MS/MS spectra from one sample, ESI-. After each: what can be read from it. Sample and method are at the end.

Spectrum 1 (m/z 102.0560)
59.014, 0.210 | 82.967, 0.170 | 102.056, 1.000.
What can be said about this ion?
C4H8NO2-; most likely C4H9NO2 as [M-H]-. No structure assigned. Estimated probability 0.91. Elutes at 17.1 min. Collision energy 40.
Fragment ions: 102.056 = C4H8NO2- (precursor) | 59.014 = C2H3O2- (C2H5N lost)

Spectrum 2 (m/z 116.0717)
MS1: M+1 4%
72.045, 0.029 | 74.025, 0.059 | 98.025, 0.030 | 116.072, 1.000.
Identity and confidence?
The ion is C5H10NO2-. Estimated probability 1.00. Elutes at 17.5 min. Collision energy 40.
Fragment ions: 116.072 = C5H10NO2- (precursor) | 74.025 = C2H4NO2- (C3H6 lost) | 72.045 = C3H6NO- (C2H4O lost)

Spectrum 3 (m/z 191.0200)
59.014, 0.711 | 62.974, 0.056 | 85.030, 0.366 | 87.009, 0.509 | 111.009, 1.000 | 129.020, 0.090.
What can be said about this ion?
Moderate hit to Citric acid, O=C(O)CC(O)(CC(=O)O)C(=O)O; C6H8O7 as [M-H]-. The formula is firmer than the structure. (Carboxylic acids and derivatives). Elutes at 17.4 min. Collision energy 40.
Fragment ions: 129.020 = C5H5O4- (CH2O3 lost) | 111.009 = C5H3O3- (CH4O4 lost) | 87.009 = C3H3O3- | 85.030 = C4H5O2- | 59.014 = C2H3O2-

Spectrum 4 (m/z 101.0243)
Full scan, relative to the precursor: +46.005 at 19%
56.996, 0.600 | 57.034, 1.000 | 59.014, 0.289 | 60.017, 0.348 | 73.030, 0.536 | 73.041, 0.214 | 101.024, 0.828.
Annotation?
The ion is C4H5O3-. Estimated probability 1.00. Elutes at 17.2 min. Collision energy 40.
Fragment ions: 101.024 = C4H5O3- (precursor) | 73.030 = C3H5O2- (CO lost) | 59.014 = C2H3O2- (C2H2O lost) | 57.034 = C3H5O- (CO2 lost)

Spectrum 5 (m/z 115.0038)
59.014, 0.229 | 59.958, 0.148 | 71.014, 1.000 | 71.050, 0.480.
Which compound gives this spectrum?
The ion is C4H3O4-. Estimated probability 1.00. Elutes at 17.1 min. Collision energy 40.
Fragment ions: 71.014 = C3H3O2- (CO2 lost) | 59.014 = C2H3O2- (C2O2 lost)

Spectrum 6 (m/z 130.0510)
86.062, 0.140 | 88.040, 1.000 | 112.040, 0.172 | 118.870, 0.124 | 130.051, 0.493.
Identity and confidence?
The ion is C5H8NO3-. Likely class: Carboxylic acids and derivatives. Estimated probability 1.00. Elutes at 17.2 min. Collision energy 40.
Fragment ions: 130.051 = C5H8NO3- (precursor) | 112.040 = C5H6NO2- (H2O lost) | 88.040 = C3H6NO2- (C2H2O lost) | 86.062 = C4H8NO- (CO2 lost)

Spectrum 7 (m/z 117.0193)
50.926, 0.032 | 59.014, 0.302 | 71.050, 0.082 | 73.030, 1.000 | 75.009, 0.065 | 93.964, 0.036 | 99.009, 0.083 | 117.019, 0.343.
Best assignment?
The ion is C4H5O4-. Estimated probability 1.00. Elutes at 17.4 min. Collision energy 40.
Fragment ions: 117.019 = C4H5O4- (precursor) | 99.009 = C4H3O3- (H2O lost) | 75.009 = C2H3O3- (C2H2O lost) | 73.030 = C3H5O2- (CO2 lost) | 59.014 = C2H3O2- (C2H2O2 lost)

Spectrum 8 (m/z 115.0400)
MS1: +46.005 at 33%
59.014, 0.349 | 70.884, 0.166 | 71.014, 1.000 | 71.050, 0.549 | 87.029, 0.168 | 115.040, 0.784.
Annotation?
C5H7O3-; most likely C5H8O3 as [M-H]-. No structure assigned. Estimated probability 0.90. Elutes at 17.6 min. Collision energy 40.
Chance of each structure for C5H8O3 [M-H]-: 4-methyloxetane-2-carboxylic acid, CC1CC(C(=O)O)O1, p=0.12 | Hydroxyethyl acrylate, C=CC(=O)OCCO, p=0.11 | 4-hydroxy-2-oxopentanal, CC(O)CC(=O)C=O (in silico), p=0.07 | other, p=0.70
Fragment ions: 115.040 = C5H7O3- (precursor) | 71.050 = C4H7O- (CO2 lost) | 71.014 = C3H3O2- (C2H4O lost) | 59.014 = C2H3O2- (C3H4O lost)

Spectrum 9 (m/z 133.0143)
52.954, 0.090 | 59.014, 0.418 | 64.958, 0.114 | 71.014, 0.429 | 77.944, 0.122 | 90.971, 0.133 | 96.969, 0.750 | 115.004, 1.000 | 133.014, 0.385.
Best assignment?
The ion is C4H5O5-. Estimated probability 1.00. Elutes at 17.0 min. Collision energy 40.
Fragment ions: 133.014 = C4H5O5- (precursor) | 115.004 = C4H3O4- (H2O lost) | 71.014 = C3H3O2- (CH2O3 lost) | 59.014 = C2H3O2- (C2H2O3 lost)

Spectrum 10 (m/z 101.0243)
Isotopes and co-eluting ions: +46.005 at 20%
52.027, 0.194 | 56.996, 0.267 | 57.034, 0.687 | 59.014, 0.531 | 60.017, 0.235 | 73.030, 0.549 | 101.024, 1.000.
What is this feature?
The ion is C4H5O3-. Estimated probability 1.00. Elutes at 17.4 min. Collision energy 40.
Fragment ions: 101.024 = C4H5O3- (precursor) | 73.030 = C3H5O2- (CO lost) | 59.014 = C2H3O2- (C2H2O lost) | 57.034 = C3H5O- (CO2 lost)

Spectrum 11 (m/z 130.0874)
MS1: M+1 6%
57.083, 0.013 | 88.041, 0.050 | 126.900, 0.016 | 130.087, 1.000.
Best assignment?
The ion is C6H12NO2-. Estimated probability 0.98. Elutes at 17.1 min. Collision energy 40.
Fragment ions: 130.087 = C6H12NO2- (precursor) | 88.041 = C3H6NO2- (C3H6 lost)

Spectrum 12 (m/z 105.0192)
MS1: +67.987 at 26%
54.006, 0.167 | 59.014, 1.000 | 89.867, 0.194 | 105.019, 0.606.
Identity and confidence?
The ion is C3H5O4-. Estimated probability 1.00. Elutes at 17.2 min. Collision energy 40.
Fragment ions: 105.019 = C3H5O4- (precursor) | 59.014 = C2H3O2- (CH2O2 lost)

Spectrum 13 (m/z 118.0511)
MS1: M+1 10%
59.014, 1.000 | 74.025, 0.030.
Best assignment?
C4H8NO3-; most likely C4H9NO3 as [M-H]-. No structure assigned. Likely class: Carboxylic acids and derivatives. Estimated probability 0.95. Elutes at 17.5 min. Collision energy 40.
Chance of each structure for C4H9NO3 [M-H]-: threonine, CC(O)C(N)C(=O)O, p=0.44 | N-hydroxy-N-(2-hydroxyethyl)acetamide, CC(=O)N(O)CCO, p=0.09 | .gamma.-Amino-.beta.-hydroxybutyric acid, NCC(O)CC(=O)O, p=0.08 | N-ethoxy-N-hydroxyacetamide, CCON(O)C(C)=O, p=0.08 | N-hydroxy-N-(1-hydroxyethyl)acetamide, CC(=O)N(O)C(C)O, p=0.05 | other, p=0.26
Fragment ions: 59.014 = C2H3O2- (C2H5NO lost)

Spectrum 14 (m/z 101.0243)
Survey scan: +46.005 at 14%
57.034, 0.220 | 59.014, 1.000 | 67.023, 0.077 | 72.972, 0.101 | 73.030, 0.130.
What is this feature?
The ion is C4H5O3-. Estimated probability 1.00. Elutes at 17.2 min. Collision energy 40.
Fragment ions: 73.030 = C3H5O2- (CO lost) | 59.014 = C2H3O2- (C2H2O lost) | 57.034 = C3H5O- (CO2 lost)

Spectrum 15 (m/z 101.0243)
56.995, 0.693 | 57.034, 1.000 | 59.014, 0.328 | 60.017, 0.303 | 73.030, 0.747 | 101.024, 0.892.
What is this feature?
The ion is C4H5O3-. Estimated probability 1.00. Elutes at 17.0 min. Collision energy 40.
Fragment ions: 101.024 = C4H5O3- (precursor) | 73.030 = C3H5O2- (CO lost) | 59.014 = C2H3O2- (C2H2O lost) | 57.034 = C3H5O- (CO2 lost)

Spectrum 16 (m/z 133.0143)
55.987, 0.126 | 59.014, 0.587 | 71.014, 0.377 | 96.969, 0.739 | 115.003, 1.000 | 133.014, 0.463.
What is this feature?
The ion is C4H5O5-. Estimated probability 1.00. Elutes at 17.2 min. Collision energy 40.
Fragment ions: 133.014 = C4H5O5- (precursor) | 115.003 = C4H3O4- (H2O lost) | 71.014 = C3H3O2- (CH2O3 lost) | 59.014 = C2H3O2- (C2H2O3 lost)

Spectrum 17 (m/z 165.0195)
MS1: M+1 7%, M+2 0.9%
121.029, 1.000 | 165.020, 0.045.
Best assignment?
C8H5O4-; most likely C8H6O4 as [M-H]-. No structure assigned. Estimated probability 0.99. Elutes at 17.3 min. Collision energy 40.
Chance of each structure for C8H6O4 [M-H]-: Terephthalic acid, O=C(O)c1ccc(C(=O)O)cc1, p=0.36 | other, p=0.64
Fragment ions: 165.020 = C8H5O4- (precursor) | 121.029 = C7H5O2- (CO2 lost)

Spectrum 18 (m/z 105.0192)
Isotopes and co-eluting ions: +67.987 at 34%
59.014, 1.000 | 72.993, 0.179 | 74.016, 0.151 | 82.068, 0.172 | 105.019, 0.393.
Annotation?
The ion is C3H5O4-. Likely class: Organooxygen compounds. Estimated probability 1.00. Elutes at 17.4 min. Collision energy 40.
Fragment ions: 105.019 = C3H5O4- (precursor) | 72.993 = C2HO3- (CH4O lost) | 59.014 = C2H3O2- (CH2O2 lost)

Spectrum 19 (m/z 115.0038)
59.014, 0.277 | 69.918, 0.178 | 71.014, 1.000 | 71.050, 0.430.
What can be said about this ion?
The ion is C4H3O4-. Estimated probability 1.00. Elutes at 17.3 min. Collision energy 40.
Fragment ions: 71.014 = C3H3O2- (CO2 lost) | 59.014 = C2H3O2- (C2O2 lost)

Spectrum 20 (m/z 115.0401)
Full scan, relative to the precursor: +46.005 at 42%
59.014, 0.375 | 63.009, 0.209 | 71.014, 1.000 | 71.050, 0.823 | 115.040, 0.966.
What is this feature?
C5H7O3-; most likely C5H8O3 as [M-H]-. No structure assigned. Estimated probability 0.95. Elutes at 17.4 min. Collision energy 40.
Chance of each structure for C5H8O3 [M-H]-: 5-oxopentanoate, O=CCCCC(=O)O, p=0.22 | other, p=0.78
Fragment ions: 115.040 = C5H7O3- (precursor) | 71.050 = C4H7O- (CO2 lost) | 71.014 = C3H3O2- (C2H4O lost) | 63.009 = CH3O3- (C4H4 lost) | 59.014 = C2H3O2- (C3H4O lost)

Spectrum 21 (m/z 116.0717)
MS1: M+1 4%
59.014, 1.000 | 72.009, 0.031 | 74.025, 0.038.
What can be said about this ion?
The ion is C5H10NO2-. Estimated probability 1.00. Elutes at 17.3 min. Collision energy 40.
Fragment ions: 59.014 = C2H3O2- (C3H7N lost)

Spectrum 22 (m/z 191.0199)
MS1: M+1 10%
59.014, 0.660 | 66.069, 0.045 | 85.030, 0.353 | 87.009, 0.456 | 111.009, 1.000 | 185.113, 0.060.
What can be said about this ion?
Citric acid, O=C(O)CC(O)(CC(=O)O)C(=O)O; C6H8O7, [M-H]-. No standard was run. Likely class: Carboxylic acids and derivatives. Estimated probability 0.92. Elutes at 17.2 min. Collision energy 40.
Chance of each structure for C6H8O7 [M-H]-: Citric acid, O=C(O)CC(O)(CC(=O)O)C(=O)O, p=0.92 | other, p=0.08
Fragment ions: 111.009 = C5H3O3- (CH4O4 lost) | 87.009 = C3H3O3- | 85.030 = C4H5O2- | 59.014 = C2H3O2- acetate or sugar cross-ring ion

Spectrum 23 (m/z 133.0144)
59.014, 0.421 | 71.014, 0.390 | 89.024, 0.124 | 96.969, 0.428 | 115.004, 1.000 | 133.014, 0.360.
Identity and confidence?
The ion is C4H5O5-. Estimated probability 1.00. Elutes at 17.4 min. Collision energy 40.
Fragment ions: 133.014 = C4H5O5- (precursor) | 115.004 = C4H3O4- (H2O lost) | 89.024 = C3H5O3- (CO2 lost) | 71.014 = C3H3O2- (CH2O3 lost) | 59.014 = C2H3O2- (C2H2O3 lost)

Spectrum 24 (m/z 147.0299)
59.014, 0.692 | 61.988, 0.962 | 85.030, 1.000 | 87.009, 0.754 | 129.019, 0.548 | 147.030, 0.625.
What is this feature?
The ion is C5H7O5-. Likely class: Fatty Acyls. Estimated probability 1.00. Elutes at 17.3 min. Collision energy 40.
Fragment ions: 147.030 = C5H7O5- (precursor) | 129.019 = C5H5O4- (H2O lost) | 87.009 = C3H3O3- (C2H4O2 lost) | 85.030 = C4H5O2- (CH2O3 lost) | 59.014 = C2H3O2- (C3H4O3 lost)

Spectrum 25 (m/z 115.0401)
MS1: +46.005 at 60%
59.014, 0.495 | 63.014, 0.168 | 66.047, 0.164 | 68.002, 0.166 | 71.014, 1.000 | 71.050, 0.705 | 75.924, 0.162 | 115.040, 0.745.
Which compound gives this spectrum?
C5H7O3-; most likely C5H8O3 as [M-H]-. No structure assigned. Estimated probability 0.93. Elutes at 17.2 min. Collision energy 40.
Chance of each structure for C5H8O3 [M-H]-: 5-oxopentanoate, O=CCCCC(=O)O, p=0.22 | other, p=0.78
Fragment ions: 115.040 = C5H7O3- (precursor) | 71.050 = C4H7O- (CO2 lost) | 71.014 = C3H3O2- (C2H4O lost) | 59.014 = C2H3O2- (C3H4O lost)

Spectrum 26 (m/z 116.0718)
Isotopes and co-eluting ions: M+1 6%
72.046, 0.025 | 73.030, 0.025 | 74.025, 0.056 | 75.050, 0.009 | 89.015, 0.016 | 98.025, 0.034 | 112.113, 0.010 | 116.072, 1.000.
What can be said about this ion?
The ion is C5H10NO2-. Likely class: Carboxylic acids and derivatives. Estimated probability 1.00. Elutes at 17.1 min. Collision energy 40.
Fragment ions: 116.072 = C5H10NO2- (precursor) | 74.025 = C2H4NO2- (C3H6 lost) | 73.030 = C3H5O2- (C2H5N lost) | 72.046 = C3H6NO- (C2H4O lost)

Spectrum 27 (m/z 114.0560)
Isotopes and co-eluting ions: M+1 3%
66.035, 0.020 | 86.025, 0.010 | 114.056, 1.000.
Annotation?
[M-H]- of C5H9NO2: Proline, O=C(O)C1CCCN1, or an isomer much like it. Likely class: Carboxylic acids and derivatives. Estimated probability 0.95. Elutes at 17.3 min. Collision energy 40.
Chance of each structure for C5H9NO2 [M-H]-: Proline, O=C(O)C1CCCN1, p=0.48 | other, p=0.52
Fragment ions: 114.056 = C5H8NO2- (precursor) | 86.025 = C3H4NO2- (C2H4 lost) | 66.035 = C4H4N- (CH4O2 lost)

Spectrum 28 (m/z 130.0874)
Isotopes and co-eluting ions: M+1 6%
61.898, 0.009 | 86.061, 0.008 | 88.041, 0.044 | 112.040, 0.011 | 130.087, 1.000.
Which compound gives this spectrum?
The ion is C6H12NO2-. Estimated probability 0.98. Elutes at 17.3 min. Collision energy 40.
Fragment ions: 130.087 = C6H12NO2- (precursor) | 88.041 = C3H6NO2- (C3H6 lost) | 86.061 = C4H8NO- (C2H4O lost)

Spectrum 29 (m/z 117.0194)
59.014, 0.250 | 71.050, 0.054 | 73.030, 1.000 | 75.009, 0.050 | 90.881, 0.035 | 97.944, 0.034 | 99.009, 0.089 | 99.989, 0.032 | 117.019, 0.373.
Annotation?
The ion is C4H5O4-. Estimated probability 1.00. Elutes at 17.2 min. Collision energy 40.
Fragment ions: 117.019 = C4H5O4- (precursor) | 99.009 = C4H3O3- (H2O lost) | 75.009 = C2H3O3- (C2H2O lost) | 73.030 = C3H5O2- (CO2 lost) | 59.014 = C2H3O2- (C2H2O2 lost)

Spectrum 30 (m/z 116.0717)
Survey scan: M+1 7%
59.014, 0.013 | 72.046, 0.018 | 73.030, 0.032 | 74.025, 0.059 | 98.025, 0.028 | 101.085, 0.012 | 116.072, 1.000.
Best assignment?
The ion is C5H10NO2-. Likely class: Carboxylic acids and derivatives. Estimated probability 1.00. Elutes at 17.3 min. Collision energy 40.
Fragment ions: 116.072 = C5H10NO2- (precursor) | 74.025 = C2H4NO2- (C3H6 lost) | 73.030 = C3H5O2- (C2H5N lost) | 72.046 = C3H6NO- (C2H4O lost) | 59.014 = C2H3O2- (C3H7N lost)

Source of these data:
Source: Homo sapiens
Acquired on: Thermo Q Exactive Plus Orbitrap
Study design: Metabolomics of myeloid cells isolated from glioblastoma patients, comparing tumor-infiltrating cells with peripheral blood cells. The study examines the creatine pathway in tumor-associated myeloid cells.
Material: peripheral blood myeloid cells
Clinical group: glioblastoma
Sample metadata: treatment: PBMC; chromatography: HILIC; Water''s Xbridge amide (100 x 3mm, 3.5 um)
Data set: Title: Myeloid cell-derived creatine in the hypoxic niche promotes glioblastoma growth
